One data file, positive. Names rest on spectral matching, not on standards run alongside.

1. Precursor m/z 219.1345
[82.9451,63],
[84.0810,999] C5H10N+,
[85.0650,33],
[90.0553,24],
[90.9768,16],
[101.1075,20],
[111.0916,38],
[112.1129,13],
[127.0863,16],
[128.0708,124] C6H10NO2+ (C3H9NO2 lost),
[129.1025,81] C6H13N2O+ (C3H6O3 lost),
[155.0817,566] C7H11N2O2+ (C2H8O2 lost),
[156.1021,159] C8H14NO2+ (CH5NO2 lost),
[156.1139,21],
[173.0926,150] C7H13N2O3+ (C2H6O lost),
[174.1137,13],
[201.1242,31],
[216.9155,11],
[219.1343,438] C9H19N2O4+ (precursor)
ID: Composition C9H19N2O4+; not identified further. It comes off at 0.7 min.

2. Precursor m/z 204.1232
[79.0546,26],
[81.0702,122] C6H9+,
[84.0444,12],
[84.9598,47],
[95.0856,16],
[99.0803,33],
[106.0498,37],
[109.0649,999] C7H9O+ (C2H9NO3 lost),
[111.0442,83] C6H7O2+ (C3H11NO2 lost),
[123.0805,281] C8H11O+ (CH7NO3 lost),
[126.0551,17],
[127.0754,58] C7H11O2+ (C2H7NO2 lost),
[138.0551,30],
[141.0910,154] C8H13O2+ (CH5NO2 lost),
[151.0756,22],
[162.9735,20],
[169.0861,881] C9H13O3+ (H2O + NH3 lost),
[180.9848,24],
[187.0972,60] C9H15O4+ (NH3 lost)
ID: Composition C9H18NO4+; not identified further. Likely class: Lactones. It comes off at 2.2 min.

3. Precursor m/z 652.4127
[87.0443,141] C4H7O2+,
[89.0599,999] C4H9O2+,
[131.0702,37] C6H11O3+,
[133.0861,639] C6H13O3+,
[175.0968,29] C8H15O4+,
[177.1122,150] C8H17O4+,
[182.0767,19],
[221.1387,25] C10H21O5+,
[517.3045,19],
[635.3846,41]
ID: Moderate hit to HO-PEG14-OH, OCCOCCOCCOCCOCCOCCOCCOCCOCCOCCOCCOCCOCCOCCO; C28H58O15 as [M+NH4]+. The formula is firmer than the structure. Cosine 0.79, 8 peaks. It comes off at 2.3 min.

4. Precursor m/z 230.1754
[83.0857,18],
[85.0649,21],
[93.0699,19],
[95.0856,13],
[107.0856,29],
[109.1014,51] C8H13+,
[111.0806,48] C7H11O+,
[119.0856,82] C9H11+,
[121.1013,262] C9H13+,
[125.1330,12],
[135.1169,46] C10H15+ (C2H9NO3 lost),
[137.0963,328] C9H13O+ (C3H11NO2 lost),
[149.1328,195] C11H17+ (CH7NO3 lost),
[153.1277,42] C10H17O+ (C2H7NO2 lost),
[155.1070,26],
[159.1172,36],
[167.1430,19],
[177.1277,362] C12H17O+ (2 H2O + NH3 lost),
[195.1382,999] C12H19O2+ (H2O + NH3 lost),
[212.1650,26],
[213.1488,127] C12H21O3+ (NH3 lost)
ID: C12H24NO3+; most likely C12H20O3 as [M+NH4]+. No structure assigned. It comes off at 3.4 min.

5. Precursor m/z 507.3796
[81.0703,18],
[95.0853,16],
[100.0759,26],
[115.0867,252] C5H11N2O+,
[116.0707,254] C5H10NO2+,
[133.0971,135] C5H13N2O2+,
[135.1164,16],
[149.1326,22],
[159.1168,16],
[161.1327,27],
[175.1485,39],
[177.1276,29],
[189.1637,14],
[201.1637,56] C15H21+,
[213.1638,17],
[215.1396,29],
[215.1798,36],
[229.1578,16],
[239.1794,15],
[295.2022,15],
[309.2178,16],
[321.2574,60],
[339.2687,76],
[349.2483,17],
[408.3267,53] C28H42NO+ (CH9NO4 lost),
[471.3588,695] C29H47N2O3+ (2 H2O lost),
[489.3693,999] C29H49N2O4+ (H2O lost),
[507.3795,654] C29H51N2O5+ (precursor)
ID: C29H51N2O5+; most likely C29H50N2O5 as [M+H]+. No structure assigned. It comes off at 3.6 min.

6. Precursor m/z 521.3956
[84.0810,999] C5H10N+,
[95.0855,16],
[107.0856,14],
[129.1024,45] C6H13N2O+,
[130.0864,184] C6H12NO2+,
[133.1015,16],
[135.1170,19],
[147.1128,173] C6H15N2O2+,
[149.1329,21],
[161.1328,25],
[166.1230,17],
[175.1479,34],
[177.1273,19],
[189.1276,15],
[201.1640,39],
[211.1482,13],
[213.1631,16],
[215.1795,41] C16H23+,
[229.1559,47] C11H21N2O3+,
[321.2580,47],
[323.2333,13],
[339.2689,65],
[363.2660,14],
[422.3420,102] C29H44NO+ (CH9NO4 lost),
[440.3517,31],
[485.3743,651] C30H49N2O3+ (2 H2O lost),
[503.3848,959] C30H51N2O4+ (H2O lost),
[521.3953,947] C30H53N2O5+ (precursor)
ID: C30H53N2O5+; most likely C30H52N2O5 as [M+H]+. No structure assigned. Likely class: Steroids and steroid derivatives. It comes off at 3.7 min.

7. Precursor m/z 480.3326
[81.0701,53] C6H9+,
[85.0649,62] C5H9O+,
[88.0395,104] C3H6NO2+,
[105.0700,47] C8H9+,
[106.0500,860] C3H8NO3+,
[109.1014,51] C8H13+,
[121.1013,52] C9H13+,
[133.1014,51] C10H13+,
[135.1170,52] C10H15+,
[147.1171,73] C11H15+,
[149.1331,82] C11H17+,
[159.1174,51] C12H15+,
[161.1328,75] C12H17+,
[175.1484,135] C13H19+,
[177.1273,52] C12H17O+,
[188.0916,107] C8H14NO4+,
[189.1638,68] C14H21+,
[199.1487,50] C15H19+,
[201.1636,171] C15H21+,
[211.1483,62] C16H19+,
[213.1635,45] C16H21+,
[215.1801,132] C16H23+,
[229.1588,47] C16H21O+,
[239.1791,60] C18H23+,
[321.2576,275] C24H33+,
[339.2690,420] C24H35O+,
[444.3112,999] C27H42NO4+ (2 H2O lost),
[462.3218,125] C27H44NO5+ (H2O lost)
ID: C27H46NO6+; most likely C27H45NO6 as [M+H]+. No structure assigned. It comes off at 4.2 min.

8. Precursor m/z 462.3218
[81.0701,53] C6H9+,
[85.0649,69] C5H9O+,
[88.0395,126] C3H6NO2+,
[95.0856,49] C7H11+,
[106.0500,999] C3H8NO3+,
[107.0856,70] C8H11+,
[119.0857,57] C9H11+,
[121.1012,52] C9H13+,
[133.1011,47] C10H13+,
[135.1169,69] C10H15+,
[145.1012,43] C11H13+,
[147.1169,70] C11H15+,
[149.1327,82] C11H17+,
[159.1169,64] C12H15+,
[161.1328,102] C12H17+,
[175.1484,97] C13H19+,
[177.1276,65] C12H17O+,
[185.1326,40] C14H17+,
[188.0919,102] C8H14NO4+,
[189.1637,56] C14H21+,
[201.1638,142] C15H21+,
[211.1485,51] C16H19+,
[213.1638,60] C16H21+,
[215.1798,112] C16H23+,
[239.1795,54] C18H23+,
[321.2581,297] C24H33+,
[339.2688,401] C24H35O+,
[444.3112,801] C27H42NO4+ (H2O lost)
ID: Composition C27H44NO5+; not identified further. It comes off at 4.2 min.

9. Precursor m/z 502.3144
[110.0212,25] C3H5NNaO2+,
[128.0320,116] C3H7NNaO3+,
[143.9696,5],
[311.7989,6],
[396.2865,8],
[397.2734,29] C26H37O3+,
[440.3148,33] C26H43NNaO3+ (CH2O3 lost),
[466.2932,24],
[484.2330,11],
[484.3038,245] C27H43NNaO5+ (H2O lost),
[502.3145,999] C27H45NNaO6+ (precursor)
ID: C27H45NNaO6+; most likely C27H45NO6 as [M+Na]+. No structure assigned. It comes off at 4.2 min.

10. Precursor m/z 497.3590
[85.0650,21],
[88.0395,56] C3H6NO2+,
[106.0500,414] C3H8NO3+,
[121.1013,21],
[133.1011,22],
[135.1167,28],
[147.1167,26],
[149.1327,34],
[159.1172,31],
[161.1325,44] C12H17+,
[163.1120,21],
[175.1484,61] C13H19+,
[177.1277,26],
[185.1329,26],
[187.1482,18],
[188.0921,60] C8H14NO4+,
[189.1642,32],
[201.1638,79] C15H21+,
[211.1482,30],
[215.1795,57] C16H23+,
[227.1797,19],
[239.1803,21],
[268.1542,21],
[321.2578,150] C24H33+,
[339.2688,253] C24H35O+,
[426.3007,18],
[444.3112,999] C27H42NO4+ (2 H2O + NH3 lost),
[462.3217,293] C27H44NO5+ (H2O + NH3 lost)
ID: C27H49N2O6+; most likely C27H45NO6 as [M+NH4]+. No structure assigned. It comes off at 4.2 min.
Chance of each structure for C27H45NO6 [M+NH4]+: Ser-CDCA, CC(CCC(=O)NC(CO)C(=O)O)C1CCC2C3C(O)CC4CC(O)CCC4(C)C3CCC12C: 27%; Ser-HDCA, CC(CCC(=O)NC(CO)C(=O)O)C1CCC2C3CC(O)C4CC(O)CCC4(C)C3CCC12C (in silico): 6%; Ser-DCA, CC(CCC(=O)NC(CO)C(=O)O)C1CCC2C3CCC4CC(O)CCC4(C)C3CC(O)C12C: 4%; other: 63%

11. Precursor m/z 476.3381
[81.0702,39],
[85.0650,53] C5H9O+,
[95.0855,37],
[102.0551,318] C4H8NO2+,
[107.0857,52] C8H11+,
[120.0657,999] C4H10NO3+,
[121.1010,54] C9H13+,
[133.1012,34],
[135.1170,37],
[145.1013,33],
[147.1171,51] C11H15+,
[149.1328,58] C11H17+,
[159.1173,50] C12H15+,
[161.1325,74] C12H17+,
[175.1484,74] C13H19+,
[177.1274,34],
[189.1637,38],
[201.1636,95] C15H21+,
[202.1074,57] C9H16NO4+,
[211.1486,48] C16H19+,
[213.1636,42] C16H21+,
[215.1794,82] C16H23+,
[227.1803,31],
[239.1791,38],
[321.2579,202],
[339.2690,253] C24H35O+,
[440.3157,45] C28H42NO3+ (2 H2O lost),
[458.3271,550] C28H44NO4+ (H2O lost)
ID: Composition C28H46NO5+; not identified further. It comes off at 4.4 min.

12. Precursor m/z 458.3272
[81.0701,67] C6H9+,
[102.0551,357] C4H8NO2+,
[107.0856,82] C8H11+,
[120.0656,999] C4H10NO3+,
[121.1013,75] C9H13+,
[133.1013,99] C10H13+,
[135.1169,69] C10H15+,
[145.1015,55] C11H13+,
[147.1169,80] C11H15+,
[149.1328,60] C11H17+,
[159.1173,81] C12H15+,
[161.1328,94] C12H17+,
[163.1122,53] C11H15O+,
[175.1480,128] C13H19+,
[177.1276,61] C12H17O+,
[185.1332,65] C14H17+,
[189.1637,64] C14H21+,
[201.1642,176] C15H21+,
[202.1072,72] C9H16NO4+,
[211.1487,71] C16H19+,
[213.1638,63] C16H21+,
[215.1793,174] C16H23+,
[243.1756,48],
[282.1696,54] C15H24NO4+,
[321.2580,289] C24H33+,
[339.2682,386] C24H35O+,
[440.3193,51],
[458.3273,545] C28H44NO4+ (precursor)
ID: Composition C28H44NO4+; not identified further. Co-elutes with scan 11, which gives this ion as a fragment: possibly formed in the source. It comes off at 4.4 min.

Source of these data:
Instrument: Q Exactive
Preparation in this study: Bile acids coupled to amino acids using ethyl chloroformate and triethylamine with NaHCO3 or NaOH; mixtures analysed by positive mode LC-MS/MS on a Q Exactive.
Material: synthetic conjugated bile acid mixture (bile acids CA, CDCA, DCA, HDCA, UDCA, aMCA, bMCA, gMCA with amino acids)
Run type: standard
Method: Q Exactive, positive mode LC-MS/MS
Data set: Synthetic Conjugated Bile Acid Mixtures qexactive
MassIVE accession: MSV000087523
